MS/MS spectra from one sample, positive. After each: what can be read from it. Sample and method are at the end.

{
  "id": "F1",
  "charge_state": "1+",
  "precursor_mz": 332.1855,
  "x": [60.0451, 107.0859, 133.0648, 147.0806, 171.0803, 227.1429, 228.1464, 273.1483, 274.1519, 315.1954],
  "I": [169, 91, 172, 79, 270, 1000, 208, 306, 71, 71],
  "ann": ["", "C8H11+", "C9H9O+", "C10H11O+", "C12H11O+", "C16H19O+", "", "C17H21O3+", "", ""]
}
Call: Composition C19H26NO4+; not identified further. It comes off at 310 s.

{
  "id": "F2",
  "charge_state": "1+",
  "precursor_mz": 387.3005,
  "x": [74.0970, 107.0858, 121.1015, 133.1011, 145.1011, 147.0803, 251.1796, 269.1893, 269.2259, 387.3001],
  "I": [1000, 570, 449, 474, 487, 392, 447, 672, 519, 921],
  "ann": ["C4H12N+", "C8H11+", "", "", "", "C10H11O+", "", "", "C20H29+", "C24H39N2O2+ (precursor)"]
}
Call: Composition C24H39N2O2+; not identified further. This ion alone may not settle the call. It comes off at 313 s.

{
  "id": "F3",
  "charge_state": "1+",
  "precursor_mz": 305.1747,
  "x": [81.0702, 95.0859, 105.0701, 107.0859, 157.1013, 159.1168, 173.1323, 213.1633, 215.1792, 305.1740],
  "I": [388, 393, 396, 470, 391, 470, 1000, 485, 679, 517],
  "ann": ["C6H9+", "C7H11+", "C8H9+", "C8H11+", "C12H13+", "", "", "C16H21+", "C16H23+", "C18H25O4+ (precursor)"]
}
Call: Composition C18H25O4+; not identified further. It comes off at 313 s.

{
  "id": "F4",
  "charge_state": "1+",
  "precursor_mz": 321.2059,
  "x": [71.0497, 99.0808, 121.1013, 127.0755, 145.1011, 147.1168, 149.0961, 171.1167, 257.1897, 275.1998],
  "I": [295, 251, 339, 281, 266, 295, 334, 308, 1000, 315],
  "ann": ["C4H7O+", "C6H11O+", "", "C7H11O2+", "", "", "C10H13O+", "C13H15+", "C18H25O+", ""]
}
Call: Ion C19H29O4+, likely [M+H]+ of C19H28O4; structure open. It comes off at 314 s.

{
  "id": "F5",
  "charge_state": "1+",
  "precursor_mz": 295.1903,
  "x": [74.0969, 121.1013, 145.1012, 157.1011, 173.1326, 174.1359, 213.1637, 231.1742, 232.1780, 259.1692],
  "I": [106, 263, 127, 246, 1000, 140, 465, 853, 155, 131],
  "ann": ["", "", "", "C12H13+", "", "", "C16H21+", "C16H23O+", "", "C17H23O2+"]
}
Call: Ion C17H27O4+, likely [M+H]+ of C17H26O4; structure open. It comes off at 315 s.

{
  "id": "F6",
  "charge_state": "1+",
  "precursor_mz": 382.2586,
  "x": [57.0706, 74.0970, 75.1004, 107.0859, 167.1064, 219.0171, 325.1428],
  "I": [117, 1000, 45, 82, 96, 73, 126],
  "ann": ["C4H9+", "", "", "C8H11+", "C10H15O2+", "", ""]
}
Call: Composition C21H36NO5+; not identified further. It comes off at 315 s.

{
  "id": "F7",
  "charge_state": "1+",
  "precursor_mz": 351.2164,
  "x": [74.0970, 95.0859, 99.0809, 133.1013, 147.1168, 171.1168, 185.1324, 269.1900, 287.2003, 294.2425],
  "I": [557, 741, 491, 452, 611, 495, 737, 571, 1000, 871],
  "ann": ["", "C7H11+", "C6H11O+", "", "", "C13H15+", "C14H17+", "C19H25O+", "C19H27O2+", ""]
}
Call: Ion C20H31O5+, likely [M+H]+ of C20H30O5; structure open. It comes off at 319 s.
Structure candidates for C20H30O5 [M+H]+, most likely first: CC1C2=CC(=O)OC2(O)CC2C1C(O)CC1C(C)(CO)CCCC21C (0.29); CC(C)C12CCC3(OO1)C(=CCC1C(C)(C(=O)O)CCCC13C)C2O (0.04); Oryzalic acid B, C=C1C2CCC3C(C)(CC(=O)O)C(C(C)(C)C(=O)O)CCC3(C2)C1O (0.03); other (0.64)

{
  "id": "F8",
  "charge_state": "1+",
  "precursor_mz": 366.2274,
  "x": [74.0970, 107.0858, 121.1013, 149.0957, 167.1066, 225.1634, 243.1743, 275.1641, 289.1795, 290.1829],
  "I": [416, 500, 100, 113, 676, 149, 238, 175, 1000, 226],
  "ann": ["", "C8H11+", "", "C10H13O+", "C10H15O2+", "C17H21+", "C17H23O+", "C17H23O3+", "C18H25O3+", ""]
}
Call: Composition C20H32NO5+; not identified further. It comes off at 319 s.

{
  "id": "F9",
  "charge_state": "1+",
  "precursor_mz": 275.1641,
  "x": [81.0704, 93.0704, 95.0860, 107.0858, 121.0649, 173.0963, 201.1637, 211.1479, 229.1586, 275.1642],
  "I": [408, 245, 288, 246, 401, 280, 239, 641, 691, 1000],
  "ann": ["C6H9+", "C7H9+", "C7H11+", "C8H11+", "C8H9O+", "C12H13O+", "C15H21+", "C16H19+", "C16H21O+", "C17H23O3+ (precursor)"]
}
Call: Level 3: related to the [M+H-H2O]+ ion of 7-hydroxy-1,4a-dimethyl-9-oxo-7-propan-2-yl-2,3,4,4b,5,6,10,10a-octahydrophenanthrene-1-carboxylic acid, CC(C)C1(O)C=C2C(=O)CC3C(C)(C(=O)O)CCCC3(C)C2CC1, with -C3H6 (-42.0470 Da). 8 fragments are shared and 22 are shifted. That gives C17H23O3+. The formula is firmer than the structure. Co-elutes with F8, which gives this ion as a fragment: possibly formed in the source. It comes off at 321 s.

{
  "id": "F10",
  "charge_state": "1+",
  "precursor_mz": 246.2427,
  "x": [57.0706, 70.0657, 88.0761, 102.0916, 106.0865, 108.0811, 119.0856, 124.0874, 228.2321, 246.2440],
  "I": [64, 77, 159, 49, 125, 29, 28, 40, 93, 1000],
  "ann": ["C4H9+", "", "", "", "", "", "", "", "C14H30NO+", "C14H32NO2+ (precursor)"]
}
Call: Composition C14H32NO2+; not identified further. It comes off at 322 s.

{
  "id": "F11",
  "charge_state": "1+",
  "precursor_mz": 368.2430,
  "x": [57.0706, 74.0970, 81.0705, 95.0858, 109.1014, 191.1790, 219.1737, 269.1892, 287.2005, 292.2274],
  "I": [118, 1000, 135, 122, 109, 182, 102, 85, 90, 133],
  "ann": ["C4H9+", "", "C6H9+", "C7H11+", "C8H13+", "C14H23+", "", "", "C19H27O2+", "C18H30NO2+"]
}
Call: Composition C20H34NO5+; not identified further. It comes off at 325 s.

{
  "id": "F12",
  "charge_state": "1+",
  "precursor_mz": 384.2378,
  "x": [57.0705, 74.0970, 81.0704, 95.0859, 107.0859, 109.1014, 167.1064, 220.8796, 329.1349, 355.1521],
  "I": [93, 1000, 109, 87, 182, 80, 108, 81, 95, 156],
  "ann": ["C4H9+", "", "C6H9+", "C7H11+", "C8H11+", "C8H13+", "C10H15O2+", "", "", ""]
}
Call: Composition C20H34NO6+; not identified further. It comes off at 325 s.

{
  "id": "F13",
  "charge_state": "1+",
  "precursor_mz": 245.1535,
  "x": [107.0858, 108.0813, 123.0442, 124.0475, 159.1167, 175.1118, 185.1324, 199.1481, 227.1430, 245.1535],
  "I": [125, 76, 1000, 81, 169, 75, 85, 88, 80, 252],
  "ann": ["C8H11+", "", "C7H7O2+", "", "", "C12H15O+", "C14H17+", "C15H19+", "C16H19O+", "C16H21O2+ (precursor)"]
}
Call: Composition C16H21O2+; not identified further. It comes off at 325 s.

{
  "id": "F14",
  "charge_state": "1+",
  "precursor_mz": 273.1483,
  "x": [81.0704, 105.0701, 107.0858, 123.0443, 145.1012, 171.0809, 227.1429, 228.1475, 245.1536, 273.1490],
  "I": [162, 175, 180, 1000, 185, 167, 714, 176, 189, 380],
  "ann": ["C6H9+", "C8H9+", "C8H11+", "C7H7O2+", "", "C12H11O+", "C16H19O+", "", "C16H21O2+", "C17H21O3+ (precursor)"]
}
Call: Composition C17H21O3+; not identified further. It comes off at 327 s.

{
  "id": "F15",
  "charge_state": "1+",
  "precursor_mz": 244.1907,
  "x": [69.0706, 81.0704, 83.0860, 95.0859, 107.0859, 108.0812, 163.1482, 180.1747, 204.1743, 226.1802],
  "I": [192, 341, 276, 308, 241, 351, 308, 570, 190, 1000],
  "ann": ["C5H9+", "C6H9+", "C6H11+", "C7H11+", "C8H11+", "C7H10N+", "C12H19+", "C12H22N+", "", "C13H24NO2+"]
}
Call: Composition C13H26NO3+; not identified further. It comes off at 330 s.

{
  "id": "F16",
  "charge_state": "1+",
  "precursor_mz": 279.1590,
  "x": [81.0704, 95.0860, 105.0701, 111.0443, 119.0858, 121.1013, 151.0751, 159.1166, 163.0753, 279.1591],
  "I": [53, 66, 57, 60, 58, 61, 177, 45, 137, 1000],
  "ann": ["C6H9+", "C7H11+", "C8H9+", "C6H7O2+", "C9H11+", "", "C9H11O2+", "", "C10H11O2+", "C16H23O4+ (precursor)"]
}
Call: Composition C16H23O4+; not identified further. It comes off at 333 s.

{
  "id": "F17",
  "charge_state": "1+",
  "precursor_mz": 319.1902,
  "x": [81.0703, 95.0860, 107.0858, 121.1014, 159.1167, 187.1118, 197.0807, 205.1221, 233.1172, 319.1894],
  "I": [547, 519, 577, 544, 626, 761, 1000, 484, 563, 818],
  "ann": ["C6H9+", "C7H11+", "C8H11+", "", "", "C13H15O+", "C10H13O4+", "C13H17O2+", "C14H17O3+", "C19H27O4+ (precursor)"]
}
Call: Composition C19H27O4+; not identified further. It comes off at 334 s.

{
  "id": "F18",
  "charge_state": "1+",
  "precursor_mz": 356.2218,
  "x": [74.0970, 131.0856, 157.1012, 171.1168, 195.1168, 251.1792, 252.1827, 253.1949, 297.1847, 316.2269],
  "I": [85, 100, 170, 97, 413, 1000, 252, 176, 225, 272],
  "ann": ["C4H12N+", "", "C12H13+", "C13H15+", "C15H15+", "C19H23+", "", "C19H25+", "C20H25O2+", ""]
}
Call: Composition C22H30NO3+; not identified further. It comes off at 335 s.

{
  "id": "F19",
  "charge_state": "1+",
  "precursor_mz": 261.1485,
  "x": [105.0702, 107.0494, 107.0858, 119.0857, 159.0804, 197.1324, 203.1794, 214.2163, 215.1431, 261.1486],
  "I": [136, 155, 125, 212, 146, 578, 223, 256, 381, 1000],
  "ann": ["C8H9+", "C7H7O+", "C8H11+", "C9H11+", "C11H11O+", "C15H17+", "", "", "C15H19O+", "C16H21O3+ (precursor)"]
}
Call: Composition C16H21O3+; not identified further. It comes off at 336 s.

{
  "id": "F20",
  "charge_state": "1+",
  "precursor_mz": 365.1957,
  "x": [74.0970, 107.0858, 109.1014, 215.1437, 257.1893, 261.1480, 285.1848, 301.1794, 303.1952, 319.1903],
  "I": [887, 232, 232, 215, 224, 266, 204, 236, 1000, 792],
  "ann": ["", "C8H11+", "C8H13+", "C15H19O+", "", "C16H21O3+", "C19H25O2+", "C19H25O3+", "C19H27O3+", "C19H27O4+"]
}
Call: Composition C20H29O6+; not identified further. It comes off at 336 s.

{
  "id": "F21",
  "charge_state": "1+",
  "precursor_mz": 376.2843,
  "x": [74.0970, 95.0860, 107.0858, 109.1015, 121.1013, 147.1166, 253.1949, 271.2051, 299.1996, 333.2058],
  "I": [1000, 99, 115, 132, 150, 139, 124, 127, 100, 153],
  "ann": ["C4H12N+", "C7H11+", "C8H11+", "C8H13+", "", "", "", "C19H27O+", "", ""]
}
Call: Composition C23H38NO3+; not identified further. It comes off at 342 s.

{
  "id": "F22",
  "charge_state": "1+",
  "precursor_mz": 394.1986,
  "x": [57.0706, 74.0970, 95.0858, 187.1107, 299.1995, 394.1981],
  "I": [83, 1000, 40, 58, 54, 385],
  "ann": ["C4H9+", "C4H12N+", "C7H11+", "", "", "C22H29NNaO4+ (precursor)"]
}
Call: Composition C22H29NNaO4+; not identified further. This ion alone may not settle the call. It comes off at 344 s.

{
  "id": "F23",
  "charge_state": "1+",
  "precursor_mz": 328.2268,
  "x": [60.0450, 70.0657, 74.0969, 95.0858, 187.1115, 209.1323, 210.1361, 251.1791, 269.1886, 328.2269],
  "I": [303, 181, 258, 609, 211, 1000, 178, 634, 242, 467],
  "ann": ["C2H6NO+", "C4H8N+", "C4H12N+", "C7H11+", "C13H15O+", "C16H17+", "", "C19H23+", "", "C21H30NO2+ (precursor)"]
}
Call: Composition C21H30NO2+; not identified further. This ion alone may not settle the call. It comes off at 344 s.

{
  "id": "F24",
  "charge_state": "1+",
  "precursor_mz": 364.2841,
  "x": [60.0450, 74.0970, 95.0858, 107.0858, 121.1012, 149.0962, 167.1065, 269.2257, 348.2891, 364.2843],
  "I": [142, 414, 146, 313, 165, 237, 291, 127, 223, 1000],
  "ann": ["C2H6NO+", "C4H12N+", "C7H11+", "C8H11+", "", "C10H13O+", "C10H15O2+", "", "", "C22H38NO3+ (precursor)"]
}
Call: Composition C22H38NO3+; not identified further. It comes off at 346 s.

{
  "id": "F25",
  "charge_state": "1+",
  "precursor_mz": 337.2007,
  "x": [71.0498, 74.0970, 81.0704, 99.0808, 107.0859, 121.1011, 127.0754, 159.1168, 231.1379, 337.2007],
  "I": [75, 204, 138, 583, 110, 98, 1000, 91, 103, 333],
  "ann": ["C4H7O+", "", "C6H9+", "C6H11O+", "C8H11+", "", "C7H11O2+", "", "C15H19O2+", "C19H29O5+ (precursor)"]
}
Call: Ion C19H29O5+, likely [M+H]+ of C19H28O5; structure open. It comes off at 347 s.

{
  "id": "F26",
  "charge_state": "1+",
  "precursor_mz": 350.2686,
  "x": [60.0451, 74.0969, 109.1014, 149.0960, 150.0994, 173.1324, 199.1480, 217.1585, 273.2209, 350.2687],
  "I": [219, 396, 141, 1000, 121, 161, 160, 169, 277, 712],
  "ann": ["", "", "C8H13+", "C10H13O+", "", "", "", "C15H21O+", "C19H29O+", "C21H36NO3+ (precursor)"]
}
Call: Composition C21H36NO3+; not identified further. It comes off at 348 s.

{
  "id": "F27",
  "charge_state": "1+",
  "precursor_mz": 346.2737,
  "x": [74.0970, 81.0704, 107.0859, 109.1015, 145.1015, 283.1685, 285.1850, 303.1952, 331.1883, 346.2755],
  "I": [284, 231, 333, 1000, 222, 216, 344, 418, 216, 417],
  "ann": ["C4H12N+", "C6H9+", "C8H11+", "C8H13+", "", "", "", "", "", "C22H36NO2+ (precursor)"]
}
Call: Composition C22H36NO2+; not identified further. It comes off at 348 s.

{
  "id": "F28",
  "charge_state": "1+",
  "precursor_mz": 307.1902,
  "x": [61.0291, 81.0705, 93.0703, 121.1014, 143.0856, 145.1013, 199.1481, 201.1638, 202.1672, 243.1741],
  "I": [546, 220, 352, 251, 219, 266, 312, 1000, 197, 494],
  "ann": ["C2H5O2+", "C6H9+", "C7H9+", "", "C11H11+", "", "C15H19+", "C15H21+", "", "C17H23O+"]
}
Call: Composition C18H27O4+; not identified further. It comes off at 350 s.

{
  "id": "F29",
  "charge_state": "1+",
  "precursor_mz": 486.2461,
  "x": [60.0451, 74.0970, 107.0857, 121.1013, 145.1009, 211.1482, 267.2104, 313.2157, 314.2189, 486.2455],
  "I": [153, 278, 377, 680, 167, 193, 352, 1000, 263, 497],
  "ann": ["C2H6NO+", "C4H12N+", "C8H11+", "", "", "", "", "", "", "C21H34F2N7O2S+ (precursor)"]
}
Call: Precursor ion composition C21H34F2N7O2S+; no structure assigned. It comes off at 353 s.

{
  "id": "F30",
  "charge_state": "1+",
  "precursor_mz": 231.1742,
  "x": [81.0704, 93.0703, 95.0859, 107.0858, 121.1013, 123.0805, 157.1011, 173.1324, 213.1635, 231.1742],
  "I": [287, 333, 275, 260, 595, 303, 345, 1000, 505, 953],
  "ann": ["C6H9+", "C7H9+", "C7H11+", "C8H11+", "", "C8H11O+", "C12H13+", "", "C16H21+", "C16H23O+ (precursor)"]
}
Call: Composition C16H23O+; not identified further. It comes off at 354 s.

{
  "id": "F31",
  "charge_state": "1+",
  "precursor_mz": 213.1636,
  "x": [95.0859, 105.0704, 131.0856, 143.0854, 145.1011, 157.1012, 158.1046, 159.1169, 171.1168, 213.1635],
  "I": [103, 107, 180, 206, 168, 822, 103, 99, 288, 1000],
  "ann": ["C7H11+", "C8H9+", "", "C11H11+", "", "C12H13+", "", "", "C13H15+", "C16H21+ (precursor)"]
}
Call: Composition C16H21+; not identified further. It comes off at 354 s.

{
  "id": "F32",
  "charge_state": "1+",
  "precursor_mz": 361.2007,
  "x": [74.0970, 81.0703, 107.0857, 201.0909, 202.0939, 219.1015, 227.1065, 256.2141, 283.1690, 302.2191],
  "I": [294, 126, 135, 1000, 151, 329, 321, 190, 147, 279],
  "ann": ["", "C6H9+", "C8H11+", "C13H13O2+", "", "C13H15O3+", "C15H15O2+", "", "C19H23O2+", ""]
}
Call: Ion C21H29O5+, likely [M+H]+ of C21H28O5; structure open. It comes off at 355 s.
Structure candidates for C21H28O5 [M+H]+, most likely first: COC(=O)C1(C)CCCC2(C)c3ccc(C(C)(C)OO)cc3C(=O)CC12 (0.10); COC(=O)C1(C)CCCC2(C)c3cc(OC)cc(CCO)c3C(=O)CC12 (0.07); other (0.83)

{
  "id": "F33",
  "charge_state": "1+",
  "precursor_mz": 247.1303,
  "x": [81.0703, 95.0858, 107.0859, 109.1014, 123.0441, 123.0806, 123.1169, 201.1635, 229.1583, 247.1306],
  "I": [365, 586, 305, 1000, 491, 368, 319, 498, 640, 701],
  "ann": ["C6H9+", "C7H11+", "C8H11+", "C8H13+", "C7H7O2+", "C8H11O+", "", "", "", "C13H20NaO3+ (precursor)"]
}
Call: Composition C13H20NaO3+; not identified further. This ion alone may not settle the call. It comes off at 356 s.

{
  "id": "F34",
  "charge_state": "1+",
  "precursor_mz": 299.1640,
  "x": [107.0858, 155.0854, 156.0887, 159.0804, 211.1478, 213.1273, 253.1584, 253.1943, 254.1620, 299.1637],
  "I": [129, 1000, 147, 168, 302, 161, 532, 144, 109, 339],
  "ann": ["C8H11+", "C12H11+", "", "C11H11O+", "C16H19+", "C15H17O+", "C18H21O+", "", "", "C19H23O3+ (precursor)"]
}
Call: Composition C19H23O3+; not identified further. It comes off at 359 s.
Structure candidates for C19H22O3 [M+H]+, most likely first: CC(=O)c1ccc2c(c1)C1C(=O)OCC3(C)CCCC2(C)C13 (0.07); CC(C)c1ccc2c(c1)C(=O)CC1C3(C)CCCC21OC3=O (0.04); other (0.89)

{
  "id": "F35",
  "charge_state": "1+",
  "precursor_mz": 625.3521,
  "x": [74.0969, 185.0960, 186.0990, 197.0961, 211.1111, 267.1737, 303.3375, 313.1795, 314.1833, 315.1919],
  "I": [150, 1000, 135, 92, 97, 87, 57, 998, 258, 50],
  "ann": ["", "C13H13O+", "", "C14H13O+", "", "", "", "C20H25O3+", "", ""]
}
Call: Composition C40H49O6+; not identified further. It comes off at 360 s.

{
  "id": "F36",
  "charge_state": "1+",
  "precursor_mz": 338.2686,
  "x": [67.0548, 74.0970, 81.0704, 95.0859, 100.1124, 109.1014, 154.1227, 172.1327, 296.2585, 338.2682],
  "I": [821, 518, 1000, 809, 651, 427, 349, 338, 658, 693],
  "ann": ["C5H7+", "C4H12N+", "C6H9+", "C7H11+", "C6H14N+", "C8H13+", "C9H16NO+", "C9H18NO2+", "C18H34NO2+", "C20H36NO3+ (precursor)"]
}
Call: Composition C20H36NO3+; not identified further. It comes off at 363 s.

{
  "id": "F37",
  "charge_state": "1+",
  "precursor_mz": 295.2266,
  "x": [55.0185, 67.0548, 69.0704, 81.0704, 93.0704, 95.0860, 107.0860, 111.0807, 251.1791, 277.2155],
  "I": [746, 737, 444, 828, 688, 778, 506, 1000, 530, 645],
  "ann": ["C3H3O+", "C5H7+", "C5H9+", "C6H9+", "C7H9+", "C7H11+", "C8H11+", "C7H11O+", "", ""]
}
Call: Composition C18H31O3+; not identified further. It comes off at 363 s.

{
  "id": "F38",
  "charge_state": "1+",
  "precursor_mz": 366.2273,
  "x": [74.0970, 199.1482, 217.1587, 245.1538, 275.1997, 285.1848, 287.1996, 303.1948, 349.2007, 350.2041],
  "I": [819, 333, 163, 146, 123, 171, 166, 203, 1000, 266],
  "ann": ["", "C15H19+", "C15H21O+", "C16H21O2+", "", "C19H25O2+", "", "", "C20H29O5+", ""]
}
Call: Composition C20H32NO5+; not identified further. It comes off at 363 s.

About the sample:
Source given for the study: environmental samples
Instrument: Q Exactive HF
Preparation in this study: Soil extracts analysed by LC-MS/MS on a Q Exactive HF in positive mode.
Sample metadata: method: positive mode LC-MS/MS, Q Exactive HF; material: forest soil; setting: forest
Study: Tuebingen Forest Soil Meta-Metabolome
